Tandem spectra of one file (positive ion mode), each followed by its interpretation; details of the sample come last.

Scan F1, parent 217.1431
91.052 71
97.102 177 C7H13+ (C4H8O4 lost)
107.086 159 C8H11+ (C3H10O4 lost)
111.079 66
112.123 42
122.075 36
125.096 300 C8H13O+ (C3H8O3 lost)
127.112 38 C8H15O+ (C3H6O3 lost)
135.077 51
153.090 113 C9H13O2+ (C2H8O2 lost)
154.095 58
158.124 34
171.103 64
181.121 115 C11H17O2+ (2 H2O lost)
183.151 43
185.115 43
189.112 57 C9H17O4+ (C2H4 lost)
197.096 36
199.133 341 C11H19O3+ (H2O lost)
200.137 53
201.152 36
217.143 999 C11H21O4+ precursor
-> Ion formula C11H21O4+; adduct and structure open. Eluted at 4.4 min.
Candidates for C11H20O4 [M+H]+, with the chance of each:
azelaic acid monoethyl ester, CCOC(=O)CCCCCCCC(=O)O 18%
other 82%

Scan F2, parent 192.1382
91.056 33
100.074 43
110.099 13
115.073 16
119.049 308 C8H7O+ (C4H11N lost)
120.051 69
121.974 14
131.088 16
131.977 15
135.116 64 C10H15+ (C2H3NO lost)
137.059 14
147.113 13
151.946 14
151.963 18
166.046 17
169.070 13
169.976 17
174.099 19
175.098 16
175.109 13
175.147 14
192.138 999 C12H18NO+ precursor
-> Ion formula C12H18NO+; adduct and structure open. Likely class: Benzene and substituted derivatives. Eluted at 4.5 min.

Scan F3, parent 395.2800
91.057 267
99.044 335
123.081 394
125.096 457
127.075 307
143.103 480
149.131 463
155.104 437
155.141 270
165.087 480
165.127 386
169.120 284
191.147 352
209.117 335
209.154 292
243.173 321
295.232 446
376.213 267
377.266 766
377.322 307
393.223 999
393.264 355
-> Unassigned. Eluted at 4.8 min.

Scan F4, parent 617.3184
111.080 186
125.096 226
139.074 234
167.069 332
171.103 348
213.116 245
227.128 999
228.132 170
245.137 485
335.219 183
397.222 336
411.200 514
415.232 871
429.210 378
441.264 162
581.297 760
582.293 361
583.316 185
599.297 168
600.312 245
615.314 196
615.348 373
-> Unassigned. Eluted at 5.1 min.

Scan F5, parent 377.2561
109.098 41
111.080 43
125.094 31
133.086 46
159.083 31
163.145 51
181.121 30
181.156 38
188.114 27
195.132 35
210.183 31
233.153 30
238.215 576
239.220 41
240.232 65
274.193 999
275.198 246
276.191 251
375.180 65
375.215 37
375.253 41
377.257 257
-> Unknown. Eluted at 5.1 min.

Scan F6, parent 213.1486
95.086 119 C7H11+ (C5H10O3 lost)
98.103 111
109.101 432 C8H13+ (C4H8O3 lost)
111.078 191
123.117 145 C9H15+ (C3H6O3 lost)
125.097 176
133.105 128
135.081 145 C9H11O+ (C3H10O2 lost)
135.118 109
139.078 115
149.128 170
151.147 272
152.155 119
153.090 176 C9H13O2+ (C3H8O lost)
167.142 319 C11H19O+ (CH2O2 lost)
177.165 165
192.082 113
194.107 109
195.138 999 C12H19O2+ (H2O lost)
196.140 310
197.153 117
213.149 258 C12H21O3+ precursor
-> Ion formula C12H21O3+; adduct and structure open. Eluted at 5.2 min.

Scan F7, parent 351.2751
89.060 506 C4H9O2+
90.062 21
111.117 20
113.132 80 C8H17+
117.091 22
133.086 614 C6H13O3+
134.090 52
151.096 41 C6H15O4+
157.157 152
158.164 23
177.112 195 C8H17O4+ (C10H22O2 lost)
195.122 49 C8H19O5+ (C10H20O lost)
201.185 166 C12H25O2+ (C6H14O4 lost)
202.187 22
221.136 51
239.149 361 C10H23O6+ (C8H16 lost)
240.153 52
245.211 72 C14H29O3+ (C4H10O3 lost)
307.247 22
313.181 22
331.190 20
351.275 999 C18H39O6+ precursor
-> C18H39O6+; most likely C18H38O6 as [M+H]+. No structure assigned. Likely class: Organooxygen compounds. Eluted at 5.5 min.
Candidates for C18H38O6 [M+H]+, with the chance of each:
3,6,9,12,15-Pentaoxatricosan-1-ol, CCCCCCCCOCCOCCOCCOCCOCCO 27%
other 73%

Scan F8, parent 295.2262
95.085 146 C7H11+
99.081 234 C6H11O+ (C12H20O2 lost)
105.069 115 C8H9+ (C10H22O3 lost)
107.086 124 C8H11+ (C10H20O3 lost)
125.097 155
127.998 129
137.096 148 C9H13O+ (C9H18O2 lost)
137.133 112 C10H17+ (C8H14O3 lost)
149.132 163 C11H17+ (C7H14O3 lost)
151.075 142 C9H11O2+ (C9H20O lost)
151.112 155 C10H15O+ (C8H16O2 lost)
189.116 141
193.122 120 C12H17O2+ (C6H14O lost)
209.117 148 C12H17O3+ (C6H14 lost)
219.215 113
221.152 111 C14H21O2+ (C4H10O lost)
259.204 175
277.178 149
277.215 999 C18H29O2+ (H2O lost)
278.221 464
279.230 848
295.228 619 C18H31O3+ precursor
-> Ion formula C18H31O3+; adduct and structure open. Eluted at 5.6 min.

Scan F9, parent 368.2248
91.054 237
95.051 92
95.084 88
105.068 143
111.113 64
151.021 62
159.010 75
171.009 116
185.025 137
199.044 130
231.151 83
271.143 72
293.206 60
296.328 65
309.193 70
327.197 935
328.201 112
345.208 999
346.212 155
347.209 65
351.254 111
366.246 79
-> No confident match or formula. Eluted at 6.0 min.

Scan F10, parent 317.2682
81.070 131 C6H9+
99.083 131
101.065 161
109.101 305 C8H13+
119.085 165 C9H11+ (C9H26O4 lost)
121.098 238
135.115 153
139.151 126
147.116 169 C11H15+ (C7H22O4 lost)
149.134 185
151.097 190 C6H15O4+ (C12H22 lost)
165.128 133 C11H17O+ (C7H20O3 lost)
189.159 156
217.192 346
235.205 571 C16H27O+ (C2H10O3 lost)
237.221 224 C16H29O+ (C2H8O3 lost)
253.217 195 C16H29O2+ (C2H8O2 lost)
255.209 163
281.248 571 C18H33O2+ (2 H2O lost)
282.250 234
299.259 999 C18H35O3+ (H2O lost)
300.263 137
-> Ion formula probably C18H37O4+. Eluted at 6.1 min.

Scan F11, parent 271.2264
95.084 147
97.100 100 C7H13+ (C9H18O3 lost)
99.080 71 C6H11O+ (C10H20O2 lost)
107.085 58 C8H11+ (C8H20O3 lost)
109.102 74 C8H13+ (C8H18O3 lost)
111.117 60 C8H15+ (C8H16O3 lost)
121.101 89 C9H13+ (C7H18O3 lost)
123.119 60
125.132 101 C9H17+ (C7H14O3 lost)
135.115 94
143.108 66
149.132 70 C11H17+ (C5H14O3 lost)
151.148 114 C11H19+ (C5H12O3 lost)
157.124 57
179.143 70
207.212 61 C15H27+ (CH2O2 + H2O lost)
217.194 199 C16H25+ (3 H2O lost)
218.194 69
225.220 83 C15H29O+ (CH2O2 lost)
235.204 263 C16H27O+ (2 H2O lost)
253.217 314 C16H29O2+ (H2O lost)
271.226 999 C16H31O3+ precursor
-> Ion formula C16H31O3+; adduct and structure open. Eluted at 6.1 min.

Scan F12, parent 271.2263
83.086 61 C6H11+ (C10H20O3 lost)
95.086 105 C7H11+ (C9H20O3 lost)
97.101 129 C7H13+ (C9H18O3 lost)
99.080 71 C6H11O+ (C10H20O2 lost)
109.100 94
111.118 79 C8H15+ (C8H16O3 lost)
123.116 144 C9H15+ (C7H16O3 lost)
133.105 61
137.095 67 C9H13O+ (C7H18O2 lost)
137.130 116
139.111 91
143.103 61
151.112 66
151.146 64
153.127 75 C10H17O+ (C6H14O2 lost)
161.133 68
171.136 65
183.138 94 C11H19O2+ (C5H12O lost)
217.196 121 C16H25+ (3 H2O lost)
235.206 336 C16H27O+ (2 H2O lost)
253.216 417 C16H29O2+ (H2O lost)
271.225 999 C16H31O3+ precursor
-> Ion formula probably C16H31O3+. Eluted at 6.1 min.

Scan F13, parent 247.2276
85.100 130
89.059 324
89.082 10
90.062 35
99.117 56 C7H15+ (C7H16O3 lost)
100.118 14
107.070 999 C4H11O3+ (C10H20 lost)
108.072 24
141.163 42 C10H21+ (C4H10O3 lost)
185.189 60 C12H25O+ (C2H6O2 lost)
186.193 15
247.227 211 C14H31O3+ precursor
-> Ion formula C14H31O3+; adduct and structure open. Likely class: Organooxygen compounds. May be an in-source fragment. Eluted at 6.2 min.

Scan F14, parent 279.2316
81.070 177 C6H9+ (C12H22O2 lost)
95.052 151
95.085 674 C7H11+ (C11H20O2 lost)
97.102 165 C7H13+ (C11H18O2 lost)
109.099 228
123.117 519 C9H15+ (C9H16O2 lost)
137.130 303
147.117 185 C11H15+ (C7H16O2 lost)
149.024 219
151.147 229 C11H19+ (C7H12O2 lost)
153.128 173 C10H17O+ (C8H14O lost)
161.131 186
163.148 155 C12H19+ (C6H12O2 lost)
167.109 170
167.145 157
175.148 244 C13H19+ (C5H12O2 lost)
219.211 143 C16H27+ (C2H4O2 lost)
237.185 173 C15H25O2+ (C3H6 lost)
245.225 185
261.225 223
263.238 392
279.232 999 C18H31O2+ precursor
-> Ion formula C18H31O2+; adduct and structure open. Eluted at 6.3 min.

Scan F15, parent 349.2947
85.098 10
89.059 95
91.062 12
92.061 14
107.070 38
133.086 142
151.096 29
177.112 18
178.116 11
195.122 999 C8H19O5+ (C11H22 lost)
196.126 118
197.127 22
349.293 44 C19H41O5+ precursor
-> C19H41O5+; most likely C19H40O5 as [M+H]+. No structure assigned. Likely class: Organooxygen compounds. Eluted at 6.5 min.
Candidates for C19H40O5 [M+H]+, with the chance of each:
2-[2-[2-(2-undecoxyethoxy)ethoxy]ethoxy]ethanol, CCCCCCCCCCCOCCOCCOCCOCCO 7%
2-[2-[2-(2-undecan-2-yloxyethoxy)ethoxy]ethoxy]ethanol, CCCCCCCCCC(C)OCCOCCOCCOCCO 6%
other 87%

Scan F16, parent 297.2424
93.069 77 C7H9+
95.086 116 C7H11+
99.081 56 C6H11O+ (C12H22O2 lost)
109.101 146 C8H13+ (C10H20O3 lost)
123.116 142 C9H15+ (C9H18O3 lost)
127.111 116 C8H15O+ (C10H18O2 lost)
137.131 108
139.111 47 C9H15O+ (C9H18O2 lost)
147.115 53
153.127 79 C10H17O+ (C8H16O2 lost)
155.143 70 C10H19O+ (C8H14O2 lost)
169.121 299 C10H17O2+ (C8H16O lost)
169.157 66
170.126 83
183.138 149 C11H19O2+ (C7H14O lost)
209.155 61
233.227 54 C17H29+ (CH2O2 + H2O lost)
251.237 166 C17H31O+ (CH2O2 lost)
252.242 57
279.232 999 C18H31O2+ (H2O lost)
280.235 172
297.242 99 C18H33O3+ precursor
-> Ion formula C18H33O3+; adduct and structure open. Eluted at 6.7 min.

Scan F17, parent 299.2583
83.084 64
95.085 128 C7H11+
97.101 130 C7H13+
107.083 42
109.101 127 C8H13+ (C10H22O3 lost)
111.079 42 C7H11O+ (C11H24O2 lost)
111.116 42 C8H15+ (C10H20O3 lost)
113.096 73 C7H13O+ (C11H22O2 lost)
123.116 54 C9H15+ (C9H20O3 lost)
125.132 59 C9H17+ (C9H18O3 lost)
133.100 40
135.117 71 C10H15+ (C8H20O3 lost)
137.131 43
139.147 53 C10H19+ (C8H16O3 lost)
147.116 44 C11H15+ (C7H20O3 lost)
235.240 99
245.228 115 C18H29+ (3 H2O lost)
253.250 56
263.236 65 C18H31O+ (2 H2O lost)
279.229 43
281.250 111
299.258 999 C18H35O3+ precursor
-> Ion formula C18H35O3+; adduct and structure open. Eluted at 6.9 min.

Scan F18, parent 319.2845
85.100 117
87.045 25
89.060 403
90.063 38
91.078 19
99.116 51 C7H15+
107.070 33 C4H11O3+
111.116 31 C8H15+
113.131 38
115.079 18
127.149 25
133.087 299
134.089 23
151.097 999 C6H15O4+ (C12H24 lost)
152.101 46
169.196 70
213.217 26
219.208 23
257.245 25
258.247 21
299.253 28
319.284 292 C18H39O4+ precursor
-> [M+H]+ of C18H38O4. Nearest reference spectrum Triethylene Glycol Monododecyl Ether, C(COCCOCCCCCCCCCCCC)OCCO; the fit is partial, so an isomer is as likely. Branching and double-bond position are not determined by this spectrum. Eluted at 7.0 min.

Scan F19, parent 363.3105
89.059 284
90.062 47
97.102 31 C7H13+
99.116 41
107.070 75 C4H11O3+
113.130 79
127.147 28 C9H19+
133.085 370
134.087 30
169.194 51 C12H25+ (C8H18O5 lost)
170.198 30
177.112 143
195.122 491 C8H19O5+ (C12H24 lost)
196.127 25
213.221 85 C14H29O+ (C6H14O4 lost)
257.248 75 C16H33O2+ (C4H10O3 lost)
301.270 24
308.298 37
319.275 28
344.268 26
361.366 107
363.310 999 C20H43O5+ precursor
-> Ion formula C20H43O5+; adduct and structure open. Likely class: Organooxygen compounds. Eluted at 7.0 min.

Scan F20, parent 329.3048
85.102 258 C6H13+
95.085 170 C7H11+
97.101 211 C7H13+
107.084 159
111.079 196
121.101 194 C9H13+
135.115 184
139.111 211 C9H15O+ (C11H26O2 lost)
149.133 245 C11H17+ (C9H24O3 lost)
157.123 236 C9H17O2+ (C11H24O lost)
163.147 293
167.141 233
171.139 178 C10H19O2+ (C10H22O lost)
185.153 165 C11H21O2+ (C9H20O lost)
191.182 171
199.168 229 C12H23O2+ (C8H18O lost)
209.192 269
241.216 191 C15H29O2+ (C5H12O lost)
275.271 535
293.283 999 C20H37O+ (2 H2O lost)
294.288 308
311.296 348 C20H39O2+ (H2O lost)
-> C20H41O3+; most likely C20H40O3 as [M+H]+. No structure assigned. Likely class: Fatty Acyls. Eluted at 7.3 min.

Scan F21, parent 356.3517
97.102 57 C7H13+
107.086 110 C8H11+
111.079 82
125.131 56 C9H17+
153.128 82 C10H17O+
167.142 55
170.156 54
223.204 71
258.214 54
268.262 63
303.304 63 C22H39+ (2 H2O + NH3 lost)
307.263 57
318.189 72
321.310 144
337.312 66
338.340 999 C22H44NO+ (H2O lost)
339.341 252
341.278 55
344.210 60
354.336 56
354.411 223
356.348 57
-> Ion formula C22H46NO2+; adduct and structure open. Eluted at 7.4 min.

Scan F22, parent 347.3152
89.059 825
90.062 111
95.050 82 C6H7O+
99.115 110
107.074 77
111.117 70 C8H15+
113.130 79
123.123 75
133.085 427
141.163 128
151.096 999 C6H15O4+ (C14H28 lost)
158.107 62
163.078 61
164.957 73
197.226 88 C14H29+ (C6H14O4 lost)
285.280 121 C18H37O2+ (C2H6O2 lost)
286.282 66
287.336 61
306.250 61
329.289 144
331.295 62
347.315 682 C20H43O4+ precursor
-> C20H43O4+; most likely C20H42O4 as [M+H]+. No structure assigned. Likely class: Organooxygen compounds. Eluted at 7.7 min.
Candidates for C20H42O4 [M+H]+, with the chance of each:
2-[2-(2-tetradecoxyethoxy)ethoxy]ethanol, CCCCCCCCCCCCCCOCCOCCOCCO 59%
other 41%

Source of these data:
Listed for the study as a whole: Homo sapiens, environmental samples
MS platform: maXis
Preparation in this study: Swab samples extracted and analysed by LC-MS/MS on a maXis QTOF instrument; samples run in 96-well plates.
Material: house floor surface
Data set: Amazon skin and environmental samples
Keywords: Amazon, skin, environment
Accession: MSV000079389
